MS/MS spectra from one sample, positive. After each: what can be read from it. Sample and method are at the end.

{"id": "S1", "precursor_charge": "1+", "pepmass": 259.1286, "peak_list": {"70.065": [155, "C4H8N+"],"72.081": [192, "C4H10N+"],"84.045": [112, "C4H6NO+"],"84.081": [733, "C5H10N+"],"86.097": [915, "C5H12N+"],"114.055": [90, "C5H8NO2+"],"116.071": [117, "C5H10NO2+"],"125.047": [118, "C6H7NO2+•"],"129.102": [137, "C6H13N2O+"],"130.044": 163,"130.050": [133, "C5H8NO3+"],"130.087": [114, "C6H12NO2+"],"143.118": [165, "C7H15N2O+"],"144.102": [94, "C7H14NO2+"],"146.027": 206,"148.061": [182, "C5H10NO4+"],"163.087": [174, "C9H11N2O+ (C2H8O4 lost)"],"174.992": 74,"177.025": 91,"177.103": [86, "C10H13N2O+ (CH6O4 lost)"],"181.097": [262, "C9H13N2O2+ (C2H6O3 lost)"],"205.098": [230, "C11H13N2O2+ (3 H2O lost)"],"213.124": [78, "C10H17N2O3+ (CH2O2 lost)"],"223.108": [180, "C11H15N2O3+ (2 H2O lost)"],"241.019": 148,"241.118": [326, "C11H17N2O4+ (H2O lost)"],"242.066": 102,"259.129": [999, "precursor"]}}
Likely formula C11H18N2O5 ([M+H]+, ion C11H19N2O5+). Likely class: Carboxylic acids and derivatives. tR 0.4 min.

{"id": "S2", "precursor_charge": "1+", "pepmass": 131.1183, "peak_list": {"72.045": [79, "C3H6NO+ (C3H9N lost)"],"72.081": [403, "C4H10N+ (C2H5NO lost)"],"86.096": [999, "C5H12N+ (CH3NO lost)"],"90.055": 118,"114.091": [928, "C6H12NO+ (NH3 lost)"],"115.095": 63,"131.118": [140, "precursor"]}}
Ion formula C6H15N2O+; adduct and structure open. Likely class: Carboximidic acids and derivatives. Possibly formed in the source. tR 0.5 min.

{"id": "S3", "precursor_charge": "1+", "pepmass": 103.1231, "peak_list": {"60.081": [152, "C3H10N+ (C2H5N lost)"],"69.070": 57,"86.096": [999, "C5H12N+ (NH3 lost)"],"87.100": 63}}
Likely formula C5H14N2 ([M+H]+, ion C5H15N2+). tR 0.2 min.
Candidates for C5H14N2 [M+H]+, with the chance of each: Cadaverine, NCCCCCN: 0.47; none of these: 0.53

{"id": "S4", "precursor_charge": "1+", "pepmass": 227.1391, "peak_list": {"60.081": [54, "C3H10N+"],"70.065": [111, "C4H8N+"],"84.081": [999, "C5H10N+"],"85.084": 54,"142.087": [234, "C7H12NO2+ (C4H7NO lost)"],"209.129": [50, "C11H17N2O2+ (H2O lost)"],"227.139": [306, "precursor"]}}
Likely formula C11H18N2O3 ([M+H]+, ion C11H19N2O3+). Likely class: Carboxylic acids and derivatives. tR 0.4 min.

{"id": "S5", "precursor_charge": "1+", "pepmass": 230.1864, "peak_list": {"58.066": [77, "C3H8N+"],"60.081": [137, "C3H10N+"],"70.065": [396, "C4H8N+"],"72.081": [999, "C4H10N+"],"84.081": [370, "C5H10N+"],"85.084": 73,"86.060": [168, "C4H8NO+"],"86.097": [266, "C5H12N+"],"89.107": [268, "C4H13N2+"],"98.060": [97, "C5H8NO+"],"98.097": [80, "C6H12N+"],"100.076": [588, "C5H10NO+"],"114.066": [173, "C4H8N3O+"],"114.092": [553, "C6H12NO+"],"116.071": [106, "C5H10NO2+"],"128.107": [132, "C7H14NO+"],"131.118": [642, "C6H15N2O+ (C5H9NO lost)"],"132.012": 114,"142.087": [514, "C7H12NO2+ (C4H12N2 lost)"],"142.123": [79, "C8H16NO+ (C3H8N2O lost)"],"143.090": 114,"152.071": 264,"167.094": 78,"171.149": [259, "C9H19N2O+ (C2H5NO lost)"],"189.007": 100,"212.092": 90,"213.160": [82, "C11H21N2O2+ (NH3 lost)"],"230.186": [726, "precursor"]}}
Likely formula C11H23N3O2 ([M+H]+, ion C11H24N3O2+). tR 0.5 min.

{"id": "S6", "precursor_charge": "1+", "pepmass": 212.1032, "peak_list": {"70.065": [300, "C4H8N+"],"113.964": 53,"116.071": [82, "C5H10NO2+ (C4H4N2O lost)"],"123.092": [47, "C7H11N2+ (C2H3NO3 lost)"],"125.071": [294, "C6H9N2O+ (C3H5NO2 lost)"],"153.066": [89, "C7H9N2O2+ (C2H5NO lost)"],"166.098": [195, "C8H12N3O+ (CH2O2 lost)"],"195.077": [999, "C9H11N2O3+ (NH3 lost)"],"196.080": 98,"212.103": [391, "precursor"]}}
Ion formula C9H14N3O3+; adduct and structure open. tR 0.4 min.

{"id": "S7", "precursor_charge": "1+", "pepmass": 174.1241, "peak_list": {"60.056": 66,"70.065": [180, "C4H8N+"],"72.081": [133, "C4H10N+"],"84.081": [152, "C5H10N+ (C2H6N2O2 lost)"],"86.060": [87, "C4H8NO+ (C3H8N2O lost)"],"86.097": [142, "C5H12N+ (C2H4N2O2 lost)"],"87.044": [61, "C4H7O2+ (C3H9N3 lost)"],"98.060": [277, "C5H8NO+ (C2H8N2O lost)"],"100.076": [48, "C5H10NO+ (C2H6N2O lost)"],"112.076": [156, "C6H10NO+ (CH6N2O lost)"],"114.092": [210, "C6H12NO+ (CH4N2O lost)"],"115.087": [999, "C5H11N2O+ (C2H5NO lost)"],"116.071": [107, "C5H10NO2+ (C2H6N2 lost)"],"116.090": 57,"128.071": [676, "C6H10NO2+ (CH6N2 lost)"],"128.107": 59,"129.074": 48,"129.103": [47, "C6H13N2O+ (CH3NO lost)"],"130.087": [179, "C6H12NO2+ (CH4N2 lost)"],"130.123": 53,"156.066": 66,"157.097": [833, "C7H13N2O2+ (NH3 lost)"],"158.081": 50,"158.101": 60,"174.124": [57, "precursor"]}}
Likely formula C7H15N3O2 ([M+H]+, ion C7H16N3O2+). tR 0.4 min.

{"id": "S8", "precursor_charge": "1+", "pepmass": 273.1448, "peak_list": {"70.065": [493, "C4H8N+"],"72.081": [81, "C4H10N+"],"81.034": [104, "C5H5O+"],"84.045": [61, "C4H6NO+"],"84.081": [112, "C5H10N+"],"86.097": [90, "C5H12N+"],"110.060": [53, "C6H8NO+"],"112.076": [578, "C6H10NO+"],"115.087": [46, "C5H11N2O+"],"116.071": [91, "C5H10NO2+"],"121.065": [194, "C8H9O+"],"128.071": [197, "C6H10NO2+"],"128.107": [126, "C7H14NO+"],"130.050": [88, "C5H8NO3+"],"138.092": [76, "C8H12NO+"],"145.134": [256, "C7H17N2O+"],"147.092": [48, "C9H11N2+"],"177.103": [104, "C10H13N2O+ (C2H8O4 lost)"],"191.118": [62, "C11H15N2O+ (CH6O4 lost)"],"197.093": [106, "C9H13N2O3+ (C3H8O2 lost)"],"211.145": [56, "C11H19N2O2+ (CH2O3 lost)"],"219.113": [208, "C12H15N2O2+ (3 H2O lost)"],"237.124": [156, "C12H17N2O3+ (2 H2O lost)"],"255.098": 48,"255.134": [287, "C12H19N2O4+ (H2O lost)"],"256.136": 55,"257.114": [50, "C11H17N2O5+ (CH4 lost)"],"273.145": [999, "precursor"]}}
Likely formula C12H20N2O5 ([M+H]+, ion C12H21N2O5+). Likely class: Carboxylic acids and derivatives. tR 0.4 min.

{"id": "S9", "precursor_charge": "1+", "pepmass": 221.1498, "peak_list": {"70.065": [88, "C4H8N+"],"72.081": [999, "C4H10N+"],"73.084": 48,"84.081": [101, "C5H10N+"],"104.107": [209, "C5H14NO+"],"144.102": [49, "C7H14NO2+ (C2H7NO2 lost)"],"168.102": [148, "C9H14NO2+ (2 H2O + NH3 lost)"],"170.990": 85,"185.129": [107, "C9H17N2O2+ (2 H2O lost)"],"186.113": [273, "C9H16NO3+ (H2O + NH3 lost)"],"198.986": 143,"203.139": [115, "C9H19N2O3+ (H2O lost)"],"204.087": 45,"204.123": [188, "C9H18NO4+ (NH3 lost)"],"216.996": 40,"221.150": [298, "precursor"]}}
Likely formula C9H20N2O4 ([M+H]+, ion C9H21N2O4+). tR 0.2 min.
Candidates for C9H20N2O4 [M+H]+, with the chance of each: NCCCCNCC(=O)C(O)C(O)CO (in silico): 0.13; NCCCCNCC1(O)OCC(O)C1O (in silico): 0.03; none of these: 0.84

{"id": "S10", "precursor_charge": "1+", "pepmass": 208.0972, "peak_list": {"70.065": [999, "C4H8N+"],"72.081": [81, "C4H10N+"],"84.045": [275, "C4H6NO+"],"84.081": [73, "C5H10N+"],"84.960": 70,"86.097": 61,"87.044": [351, "C4H7O2+"],"121.028": [112, "C7H5O2+ (C4H9NO lost)"],"121.065": [180, "C8H9O+ (C3H5NO2 lost)"],"123.092": 348,"132.048": 275,"136.076": [65, "C8H10NO+ (C3H4O2 lost)"],"145.065": [180, "C10H9O+ (CH5NO2 lost)"],"150.055": [47, "C8H8NO2+ (C3H6O lost)"],"150.092": [235, "C9H12NO+ (C2H2O2 lost)"],"151.087": 63,"162.091": [690, "C10H12NO+ (CH2O2 lost)"],"163.095": 90,"166.098": 56,"181.097": 565,"182.101": 40,"184.970": 86,"191.082": 40,"192.065": [49, "C10H10NO3+ (CH4 lost)"],"192.102": 144,"208.097": [666, "precursor"]}}
Ion formula C11H14NO3+; adduct and structure open. tR 0.5 min.

{"id": "S11", "precursor_charge": "1+", "pepmass": 186.0765, "peak_list": {"70.065": [186, "C4H8N+"],"72.081": [440, "C4H10N+"],"84.045": [377, "C4H6NO+"],"84.081": [62, "C5H10N+"],"99.055": 49,"114.055": [282, "C5H8NO2+ (C3H4O2 lost)"],"114.066": 79,"114.092": [114, "C6H12NO+ (C2O3 lost)"],"115.050": 294,"116.071": [999, "C5H10NO2+ (C3H2O2 lost)"],"126.055": [94, "C6H8NO2+ (C2H4O2 lost)"],"128.071": [119, "C6H10NO2+ (C2H2O2 lost)"],"128.107": 91,"130.050": [229, "C5H8NO3+ (C3H4O lost)"],"138.055": [103, "C7H8NO2+ (CH4O2 lost)"],"140.071": [148, "C7H10NO2+ (CH2O2 lost)"],"140.107": 68,"142.050": [331, "C6H8NO3+ (C2H4O lost)"],"142.087": [52, "C7H12NO2+ (CO2 lost)"],"144.066": [48, "C6H10NO3+ (C2H2O lost)"],"144.077": 102,"168.066": [43, "C8H10NO3+ (H2O lost)"],"168.102": 221,"186.076": [806, "precursor"]}}
Ion formula C8H12NO4+; adduct and structure open. Likely class: Carboxylic acids and derivatives. tR 0.3 min.

{"id": "S12", "precursor_charge": "1+", "pepmass": 342.1396, "peak_list": {"69.034": [143, "C4H5O+"],"81.034": [67, "C5H5O+"],"84.081": 51,"85.029": [999, "C4H5O2+"],"86.032": 46,"97.029": [284, "C5H5O2+"],"99.044": [109, "C5H7O2+"],"109.029": [93, "C6H5O2+"],"117.055": [64, "C5H9O3+"],"127.039": [731, "C6H7O3+"],"128.043": 45,"145.050": [622, "C6H9O4+"],"146.053": 49,"163.060": [92, "C6H11O5+"],"223.061": [44, "C11H11O5+"],"253.071": [42, "C12H13O6+ (H11NO4 lost)"],"271.081": [81, "C12H15O7+ (H9NO3 lost)"],"289.092": [101, "C12H17O8+ (2 H2O + NH3 lost)"]}}
Likely formula C12H20O10 ([M+NH4]+, ion C12H24NO10+). tR 0.3 min.
Candidates for C12H20O10 [M+NH4]+, with the chance of each: bis-fructose 2',1:2,1'-dianhydride, OCC1OC2(COC3(CO2)OC(CO)C(O)C3O)C(O)C1O: 0.11; OCC1OC(O)C(O)C(O)C1OC1OC2COC(C2O)C1O: 0.10; OCC1OC2OCC3(OCC(O)C(O)C3O)OC2C(O)C1O: 0.10; OCC1OC2OC3C(OC(CO)C(O)C3O)OC2C(O)C1O: 0.10; OCC1OC2OCC3(OC(CO)C(O)C3O)OC2C(O)C1O: 0.09; none of these: 0.50

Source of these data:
Organism or sample type: Homo sapiens
Acquired on: Q Exactive
Study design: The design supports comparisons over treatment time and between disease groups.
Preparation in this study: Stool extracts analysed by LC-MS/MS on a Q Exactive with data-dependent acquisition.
Sample: clinical group: Crohn's disease; material: feces; time: week 2
Title: Untargeted Metabolomics Samples UCSD
